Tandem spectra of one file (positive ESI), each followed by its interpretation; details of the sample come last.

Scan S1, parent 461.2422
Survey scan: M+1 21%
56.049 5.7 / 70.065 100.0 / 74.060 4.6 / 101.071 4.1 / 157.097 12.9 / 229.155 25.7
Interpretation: Composition C20H37N4O6S+; not identified further. Class: Carboxylic acids and derivatives. Elutes at 3.8 min. Energy setting: 50.
Peaks:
  229.155 C11H21N2O3+
  157.097 C7H13N2O2+
  101.071 C4H9N2O+
  74.060 C3H8NO+
  70.065 C4H8N+
  56.049 C3H6N+

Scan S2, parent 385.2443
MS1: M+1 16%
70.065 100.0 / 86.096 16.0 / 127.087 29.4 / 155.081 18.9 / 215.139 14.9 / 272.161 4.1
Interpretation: C18H33N4O5+; most likely C18H32N4O5 as [M+H]+. No structure assigned. Elutes at 3.9 min. Energy setting: 50.
Peaks:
  272.161 C12H22N3O4+
  215.139 C10H19N2O3+
  155.081 C7H11N2O2+
  127.087 C6H11N2O+
  86.096 C5H12N+
  70.065 C4H8N+
Structure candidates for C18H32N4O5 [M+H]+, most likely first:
  CCC(C)C(N)C(=O)NCC(=O)N1CCCC1C(=O)NC(C(=O)O)C(C)C (in silico), p=0.12
  not listed, p=0.88

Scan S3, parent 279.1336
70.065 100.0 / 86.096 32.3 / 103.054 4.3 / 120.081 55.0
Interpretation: C14H19N2O4+; most likely C14H18N2O4 as [M+H]+. No structure assigned. Class: Carboxylic acids and derivatives. Elutes at 3.9 min. Energy setting: 50.
Peaks:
  120.081 C8H10N+
  103.054 C8H7+
  86.096 C5H12N+
  70.065 C4H8N+

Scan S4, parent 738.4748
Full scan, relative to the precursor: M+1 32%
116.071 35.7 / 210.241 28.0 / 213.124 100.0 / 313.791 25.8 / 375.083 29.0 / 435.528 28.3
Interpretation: Not annotated. Elutes at 3.9 min. Energy setting: 50.

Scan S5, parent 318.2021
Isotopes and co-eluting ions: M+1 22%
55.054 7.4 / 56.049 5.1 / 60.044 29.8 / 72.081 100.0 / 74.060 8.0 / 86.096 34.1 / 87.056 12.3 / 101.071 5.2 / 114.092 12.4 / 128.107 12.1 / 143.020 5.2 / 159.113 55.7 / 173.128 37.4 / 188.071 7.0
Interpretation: C14H28N3O5+; most likely C14H27N3O5 as [M+H]+. No structure assigned. Class: Carboxylic acids and derivatives. Elutes at 3.9 min. Energy setting: 50.
Peaks:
  173.128 C8H17N2O2+
  159.113 C7H15N2O2+
  128.107 C7H14NO+
  114.092 C6H12NO+
  101.071 C4H9N2O+
  87.056 C3H7N2O+
  86.096 C5H12N+
  74.060 C3H8NO+
  72.081 C4H10N+
  60.044 C2H6NO+
  56.049 C3H6N+
  55.054 C4H7+
Structure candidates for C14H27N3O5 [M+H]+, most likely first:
  Ser-Val-Leu, CC(C)CC(NC(=O)C(NC(=O)C(N)CO)C(C)C)C(=O)O, p=0.12
  Ser-Leu-Val, CC(C)CC(NC(=O)C(N)CO)C(=O)NC(C(=O)O)C(C)C, p=0.06
  Ser-Val-Ile, CCC(C)C(NC(=O)C(NC(=O)C(N)CO)C(C)C)C(=O)O, p=0.04
  not listed, p=0.78

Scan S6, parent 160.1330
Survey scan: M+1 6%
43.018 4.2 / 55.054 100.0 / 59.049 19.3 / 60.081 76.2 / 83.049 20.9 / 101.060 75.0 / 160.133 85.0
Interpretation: Composition C8H18NO2+; not identified further. Elutes at 4.0 min. Energy setting: 50.
Peaks:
  160.133 precursor
  101.060 C5H9O2+ (loss of C3H9N)
  83.049 C5H7O+ (loss of C3H11NO)
  60.081 C3H10N+
  59.049 C3H7O+
  55.054 C4H7+
  43.018 C2H3O+

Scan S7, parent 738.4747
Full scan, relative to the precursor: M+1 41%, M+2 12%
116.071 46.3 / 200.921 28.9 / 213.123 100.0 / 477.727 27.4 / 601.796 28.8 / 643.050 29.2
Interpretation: No confident match or formula. Elutes at 4.0 min. Energy setting: 50.

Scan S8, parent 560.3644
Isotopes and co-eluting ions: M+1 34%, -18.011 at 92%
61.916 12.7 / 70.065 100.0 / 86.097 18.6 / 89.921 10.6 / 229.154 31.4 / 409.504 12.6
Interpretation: No annotation. Elutes at 4.0 min. Energy setting: 50.

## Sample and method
MS platform: Thermo Orbitrap Exploris 240
Run type: pooled QC
Sample metadata: material: Bacterial cells
Dataset: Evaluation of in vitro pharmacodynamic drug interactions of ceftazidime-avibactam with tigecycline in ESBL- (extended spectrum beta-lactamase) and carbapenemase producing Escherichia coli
